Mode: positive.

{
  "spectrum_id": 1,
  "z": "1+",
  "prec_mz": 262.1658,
  "data": [[82.065, 38, "C5H8N+"], [83.049, 12, "C5H7O+"], [85.065, 5, "C5H9O+"], [100.076, 17, "C5H10NO+"], [124.076, 5, "C7H10NO+"], [128.071, 8, "C6H10NO2+"], [129.054, 4], [129.092, 5, "C7H13O2+"], [142.087, 30, "C7H12NO2+"], [156.103, 100, "C8H14NO2+"], [157.090, 7], [157.104, 10], [170.081, 5], [174.113, 7, "C8H16NO3+ loss of C4H8O2"], [185.118, 10, "C10H17O3+ loss of C2H7NO2"], [216.124, 45], [217.128, 5], [244.154, 5, "C12H22NO4+ loss of H2O"]]
}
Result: C12H24NO5+; most likely C12H23NO5 as [M+H]+. No structure assigned. Likely class: Carboxylic acids and derivatives. Retention time: 2.9 min.

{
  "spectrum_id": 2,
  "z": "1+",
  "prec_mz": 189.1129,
  "data": [[79.055, 2], [81.070, 3], [83.049, 3], [83.086, 13, "C6H11+"], [85.065, 2], [91.054, 2], [93.069, 2], [97.101, 43, "C7H13+ loss of C2H4O4"], [98.104, 5], [107.085, 12, "C8H11+ loss of CH6O4"], [125.096, 100, "C8H13O+ loss of CH2O2 + H2O"], [126.100, 6], [135.080, 5], [143.107, 9, "C8H15O2+ loss of CH2O2"], [153.092, 6, "C9H13O2+ loss of 2 H2O"], [171.101, 51, "C9H15O3+ loss of H2O"], [172.105, 2], [189.113, 100, "C9H17O4+ (precursor)"]]
}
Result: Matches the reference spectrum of Azelaic acid. Formula C9H16O4, ion [M+H]+, structure O=C(O)CCCCCCCC(=O)O. Retention time: 3.0 min.

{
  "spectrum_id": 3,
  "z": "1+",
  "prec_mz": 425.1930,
  "data": [[86.096, 9, "C5H12N+"], [116.071, 13, "C5H10NO2+"], [120.082, 21], [129.070, 8, "C10H9+"], [132.080, 9, "C9H10N+"], [144.080, 6], [171.081, 8, "C12H11O+"], [198.091, 15, "C13H12NO+"], [213.124, 11, "C10H17N2O3+"], [228.104, 7], [246.111, 9], [263.140, 19, "C14H19N2O3+"], [264.123, 41, "C14H18NO4+"], [341.151, 52, "C19H21N2O4+ loss of CH8O4"], [342.151, 10], [389.172, 100, "C20H25N2O6+ loss of 2 H2O"], [390.175, 15], [407.182, 33, "C20H27N2O7+ loss of H2O"]]
}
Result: C20H29N2O8+; most likely C20H28N2O8 as [M+H]+. No structure assigned. Likely class: Carboxylic acids and derivatives. Retention time: 2.8 min.
Ranked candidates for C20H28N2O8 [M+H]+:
O=C(CNC(Cc1ccccc1)C(=O)N1CCCC1C(=O)O)C(O)C(O)C(O)CO (in silico), p=11%
O=C(O)C1CCCN1C(=O)C(Cc1ccccc1)NCC1(O)OC(CO)C(O)C1O (in silico), p=4%
none of these, p=85%

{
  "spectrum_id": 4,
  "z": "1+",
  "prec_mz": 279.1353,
  "data": [[84.081, 4, "C5H10N+"], [86.096, 6, "C5H12N+"], [91.054, 10, "C7H7+"], [116.071, 61, "C5H10NO2+"], [117.075, 6], [119.050, 11, "C8H7O+"], [120.082, 19, "C8H10N+"], [121.065, 4, "C8H9O+"], [127.038, 5], [129.103, 4], [130.065, 4], [136.076, 100, "C8H10NO+"], [137.078, 7], [147.046, 4], [166.089, 4], [214.142, 7], [260.151, 4], [279.137, 24, "C14H19N2O4+ (precursor)"]]
}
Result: Level 3: C14H18N2O4 | [M+H]+ | tyrosyl-proline or isomer | NC(Cc1ccc(O)cc1)C(=O)N1CCCC1C(=O)O. Retention time: 2.6 min.

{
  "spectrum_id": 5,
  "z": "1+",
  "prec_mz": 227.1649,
  "data": [[93.069, 18, "C7H9+"], [97.065, 24, "C6H9O+"], [99.043, 26, "C5H7O2+"], [107.085, 28, "C8H11+"], [109.102, 81, "C8H13+"], [123.081, 57, "C8H11O+"], [125.096, 62, "C8H13O+"], [127.074, 21], [127.112, 62, "C8H15O+"], [149.060, 16], [149.133, 17, "C11H17+ loss of C2H6O3"], [151.111, 50], [153.093, 24], [167.145, 16], [169.124, 21], [191.147, 30], [209.154, 100, "C13H21O2+ loss of H2O"], [227.165, 25, "C13H23O3+ (precursor)"]]
}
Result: The ion is C13H23O3+. Retention time: 3.0 min.

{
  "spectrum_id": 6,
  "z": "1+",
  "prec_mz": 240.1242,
  "data": [[80.050, 4, "C5H6N+"], [82.066, 5, "C5H8N+"], [94.065, 17, "C6H8N+"], [105.033, 100, "C7H5O+"], [108.044, 8, "C6H6NO+"], [108.080, 9, "C7H10N+"], [110.061, 5], [123.080, 4, "C8H11O+"], [129.058, 4], [138.055, 29, "C7H8NO2+"], [139.054, 5, "C11H7+"], [150.128, 20, "C10H16N+ loss of C2H2O4"], [163.076, 91, "C10H11O2+ loss of C2H7NO2"], [164.077, 6], [194.119, 20], [196.134, 66, "C11H18NO2+ loss of CO2"], [197.138, 4], [222.116, 6]]
}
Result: C12H18NO4+; most likely C12H17NO4 as [M+H]+. No structure assigned. Retention time: 3.5 min.

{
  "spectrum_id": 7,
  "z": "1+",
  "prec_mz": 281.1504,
  "data": [[87.056, 3], [91.054, 11, "C7H7+"], [119.048, 6], [120.081, 3], [121.027, 3], [121.064, 18], [136.076, 100, "C8H10NO+"], [137.079, 9], [175.087, 4, "C10H11N2O+"], [194.120, 3], [200.072, 7], [221.095, 6], [234.120, 3], [235.147, 4], [246.066, 3], [262.152, 5], [266.141, 15], [281.148, 6, "C14H21N2O4+ (precursor)"]]
}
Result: C14H21N2O4+; most likely C14H20N2O4 as [M+H]+. No structure assigned. Retention time: 2.4 min.
Ranked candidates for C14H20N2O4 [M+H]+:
Tyrosyl-Valine, CC(C)C(NC(=O)C(N)Cc1ccc(O)cc1)C(=O)O, p=15%
CCCC(NC(=O)C(N)Cc1ccc(O)cc1)C(=O)O (in silico), p=3%
none of these, p=82%

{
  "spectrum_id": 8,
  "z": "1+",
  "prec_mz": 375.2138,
  "data": [[86.096, 36, "C5H12N+"], [116.070, 13, "C5H10NO2+"], [178.122, 18, "C11H16NO+"], [180.139, 11, "C11H18NO+"], [196.134, 13, "C11H18NO2+"], [214.144, 89, "C11H20NO3+"], [215.147, 12], [229.156, 29, "C11H21N2O3+"], [321.182, 73, "C17H25N2O4+ loss of 3 H2O"], [322.186, 14], [323.199, 30], [339.192, 100, "C17H27N2O5+ loss of 2 H2O"], [340.196, 14], [341.207, 12], [357.205, 55], [358.211, 9], [359.216, 9], [375.214, 20, "C17H31N2O7+ (precursor)"]]
}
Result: The ion is C17H31N2O7+. Possibly formed in the source. Retention time: 2.6 min.

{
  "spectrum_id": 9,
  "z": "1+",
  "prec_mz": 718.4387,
  "data": [[83.049, 43, "C5H7O+"], [84.080, 7, "C5H10N+"], [98.097, 9, "C6H12N+"], [102.091, 7, "C5H12NO+"], [115.074, 8], [116.072, 10, "C5H10NO2+"], [116.106, 15, "C6H14NO+"], [123.080, 9, "C8H11O+"], [127.076, 15, "C7H11O2+"], [144.102, 79, "C7H14NO2+"], [158.118, 100, "C8H16NO2+"], [159.121, 11], [522.342, 12, "C29H48NO7+"], [523.347, 7, "C26H51O10+"], [540.353, 12, "C29H50NO8+"], [558.365, 31, "C29H52NO9+"], [559.369, 12], [560.342, 8, "C28H50NO10+"]]
}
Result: C36H64NO13+; most likely C36H63NO13 as [M+H]+. No structure assigned. Likely class: Organooxygen compounds. Retention time: 3.3 min.

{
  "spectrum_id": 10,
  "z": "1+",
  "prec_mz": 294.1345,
  "data": [[84.081, 11, "C5H10N+"], [86.096, 100, "C5H12N+"], [87.031, 15], [91.055, 15, "C7H7+"], [103.054, 9, "C8H7+"], [120.081, 45, "C8H10N+"], [130.066, 26], [132.081, 20, "C9H10N+"], [144.081, 11, "C10H10N+"], [145.071, 18], [164.091, 10, "C6H14NO4+"], [166.088, 10], [174.094, 11], [248.130, 39], [249.132, 12], [276.126, 56], [277.126, 10], [294.136, 60, "C15H20NO5+ (precursor)"]]
}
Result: The ion is C15H20NO5+. Retention time: 2.6 min.

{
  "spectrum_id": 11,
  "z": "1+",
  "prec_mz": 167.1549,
  "data": [[82.065, 6, "C5H8N+ loss of C5H11N"], [84.080, 4, "C5H10N+ loss of C5H9N"], [86.096, 29, "C5H12N+ loss of C5H7N"], [87.099, 1], [94.065, 12, "C6H8N+ loss of C4H11N"], [95.068, 1], [98.096, 1], [108.081, 1], [122.097, 1], [150.129, 73, "C10H16N+ loss of NH3"], [151.132, 6], [167.155, 100, "C10H19N2+ (precursor)"]]
}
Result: The ion is C10H19N2+. Retention time: 2.8 min.

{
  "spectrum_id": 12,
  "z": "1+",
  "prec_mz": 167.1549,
  "data": [[81.070, 1], [82.064, 6, "C5H8N+ loss of C5H11N"], [84.080, 6, "C5H10N+ loss of C5H9N"], [86.096, 29, "C5H12N+ loss of C5H7N"], [87.104, 2], [91.054, 2], [94.065, 19, "C6H8N+ loss of C4H11N"], [95.070, 2], [95.084, 1], [105.070, 1], [108.082, 1], [109.053, 3], [122.095, 2], [123.082, 3], [150.128, 72, "C10H16N+ loss of NH3"], [151.078, 1], [151.130, 5], [167.155, 100, "C10H19N2+ (precursor)"]]
}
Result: The ion is C10H19N2+. Retention time: 2.8 min.

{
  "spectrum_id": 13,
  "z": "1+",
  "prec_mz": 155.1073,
  "data": [[81.034, 8, "C5H5O+ loss of C4H10O"], [81.069, 6], [85.028, 32, "C4H5O2+ loss of C5H10"], [85.064, 5, "C5H9O+ loss of C4H6O"], [91.054, 12, "C7H7+ loss of C2H8O2"], [93.070, 19, "C7H9+ loss of C2H6O2"], [94.076, 4], [95.086, 100, "C7H11+ loss of C2H4O2"], [96.088, 7], [97.065, 5, "C6H9O+ loss of C3H6O"], [99.080, 11, "C6H11O+ loss of C3H4O"], [109.102, 62, "C8H13+ loss of CH2O2"], [111.080, 4], [113.060, 22, "C6H9O2+ loss of C3H6"], [119.085, 9], [127.112, 16, "C8H15O+ loss of CO"], [137.097, 53, "C9H13O+ loss of H2O"], [155.107, 96, "C9H15O2+ (precursor)"]]
}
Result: C9H15O2+; most likely C9H14O2 as [M+H]+. No structure assigned. Retention time: 3.2 min.
Ranked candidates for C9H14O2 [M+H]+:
5-pent-1-enyloxolan-2-one, CCCC=CC1CCC(=O)O1, p=14%
5-(3-methylbut-1-enyl)oxolan-2-one, CC(C)C=CC1CCC(=O)O1, p=4%
none of these, p=82%

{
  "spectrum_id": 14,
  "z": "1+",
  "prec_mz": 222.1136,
  "data": [[84.962, 10], [90.055, 5, "C3H8NO2+"], [91.053, 4], [118.065, 5, "C8H8N+"], [118.940, 8], [119.071, 14, "C5H11O3+"], [120.080, 45, "C8H10N+"], [128.985, 6], [136.954, 7], [143.072, 15, "C10H9N+•"], [146.067, 4], [158.097, 13, "C11H12N+ loss of CH2O2 + H2O"], [160.989, 8], [174.990, 5], [176.107, 100, "C11H14NO+ loss of CH2O2"], [177.111, 10], [193.002, 6], [222.117, 23]]
}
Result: C12H16NO3+; most likely C12H15NO3 as [M+H]+. No structure assigned. Retention time: 2.2 min.
Ranked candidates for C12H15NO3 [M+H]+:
2-(2-oxopropylamino)-3-phenylpropanoic acid, CC(=O)CNC(Cc1ccccc1)C(=O)O, p=17%
none of these, p=83%

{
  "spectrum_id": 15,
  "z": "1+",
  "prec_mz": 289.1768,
  "data": [[82.065, 8, "C5H8N+"], [84.082, 5, "C5H10N+"], [85.028, 5, "C4H5O2+"], [86.096, 86, "C5H12N+"], [101.023, 6, "C4H5O3+"], [114.055, 8, "C5H8NO2+"], [115.038, 7, "C5H7O3+"], [132.099, 4], [143.118, 18, "C7H15N2O+"], [171.113, 16, "C8H15N2O2+"], [174.115, 6], [182.118, 12, "C10H16NO2+"], [199.145, 23, "C10H19N2O2+ loss of C3H6O3"], [200.141, 6], [202.108, 10, "C9H16NO4+ loss of C4H9NO"], [217.154, 10], [271.166, 5, "C13H23N2O4+ loss of H2O"], [289.177, 100, "C13H25N2O5+ (precursor)"]]
}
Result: Ion formula probably C13H25N2O5+. Retention time: 2.6 min.

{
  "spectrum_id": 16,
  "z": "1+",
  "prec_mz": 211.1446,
  "data": [[81.070, 4, "C6H9+"], [82.065, 13, "C5H8N+"], [84.080, 40, "C5H10N+"], [86.096, 16, "C5H12N+"], [94.066, 5, "C6H8N+"], [96.080, 3], [102.055, 3, "C4H8NO2+"], [105.032, 8], [120.082, 3, "C8H10N+ loss of C3H9NO2"], [130.086, 11, "C6H12NO2+ loss of C5H7N"], [148.112, 40, "C10H14N+ loss of CH5NO2"], [149.057, 9], [149.113, 5], [166.123, 9, "C10H16NO+ loss of CH3NO"], [167.125, 3], [182.097, 3], [194.117, 13, "C11H16NO2+ loss of NH3"], [211.145, 100, "C11H19N2O2+ (precursor)"]]
}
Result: The ion is C11H19N2O2+. Retention time: 2.8 min.

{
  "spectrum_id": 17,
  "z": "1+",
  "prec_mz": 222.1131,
  "data": [[84.958, 3], [103.055, 3], [118.062, 4], [118.943, 9], [119.073, 16, "C8H9N+•"], [120.081, 43, "C8H10N+"], [131.007, 3], [143.073, 5], [149.011, 4], [158.098, 14], [159.101, 6], [165.005, 4], [174.992, 6], [176.108, 100, "C11H14NO+ loss of CH2O2"], [177.110, 14], [183.018, 4], [193.007, 3], [222.112, 17, "C12H16NO3+ (precursor)"]]
}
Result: C12H16NO3+; most likely C12H15NO3 as [M+H]+. No structure assigned. Retention time: 2.2 min.
Ranked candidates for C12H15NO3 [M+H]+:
2-(2-oxopropylamino)-3-phenylpropanoic acid, CC(=O)CNC(Cc1ccccc1)C(=O)O, p=17%
none of these, p=83%

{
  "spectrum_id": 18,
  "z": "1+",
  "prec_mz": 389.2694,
  "data": [[93.069, 13, "C7H9+"], [95.085, 14, "C7H11+"], [119.085, 11, "C9H11+"], [145.102, 17, "C11H13+"], [157.102, 13, "C12H13+"], [159.117, 15, "C12H15+"], [169.102, 13], [211.149, 14, "C16H19+"], [229.162, 13], [245.152, 20], [247.169, 12, "C16H23O2+"], [317.231, 11], [335.238, 25, "C24H31O+ loss of 3 H2O"], [353.249, 100, "C24H33O2+ loss of 2 H2O"], [354.253, 17], [371.260, 73, "C24H35O3+ loss of H2O"], [372.264, 15], [389.271, 61, "C24H37O4+ (precursor)"]]
}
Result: The ion is C24H37O4+. Retention time: 3.5 min.

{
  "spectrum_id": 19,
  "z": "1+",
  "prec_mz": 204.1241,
  "data": [[86.096, 76, "C5H12N+"], [87.098, 5], [89.015, 1], [102.056, 2], [121.020, 1], [121.104, 2], [130.028, 1], [132.103, 15, "C6H14NO2+ loss of C3H4O2"], [133.106, 3], [158.074, 1], [158.118, 100, "C8H16NO2+ loss of CH2O2"], [159.010, 1], [159.121, 8], [169.089, 1], [177.023, 2], [186.114, 4], [188.078, 1], [204.124, 9, "C9H18NO4+ (precursor)"]]
}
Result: The ion is C9H18NO4+. Retention time: 2.9 min.

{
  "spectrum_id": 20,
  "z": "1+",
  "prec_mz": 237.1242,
  "data": [[84.080, 8, "C5H10N+"], [86.096, 7, "C5H12N+"], [114.103, 2], [120.081, 53, "C8H10N+"], [121.083, 4], [129.101, 6], [131.051, 3], [135.092, 3], [141.107, 2], [163.075, 3], [166.086, 100, "C9H12NO2+ loss of C3H5NO"], [167.092, 8], [169.097, 2], [173.130, 3], [175.119, 4], [191.118, 6, "C11H15N2O+ loss of CH2O2"], [227.118, 3], [237.125, 12, "C12H17N2O3+ (precursor)"]]
}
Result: C12H17N2O3+; most likely C12H16N2O3 as [M+H]+. No structure assigned. Retention time: 2.5 min.
Ranked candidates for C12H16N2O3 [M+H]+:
Ala-phe, CC(N)C(=O)NC(Cc1ccccc1)C(=O)O, p=29%
none of these, p=71%

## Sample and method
Species: Homo sapiens
MS platform: maXis
Sample metadata: recent antibiotic use: <1 week; extract: ethanol extraction; material: stool; clinical group: rotavirus vaccine non-responder
Study: CMI - UVA Fecal Metabolomics 10.11.2018
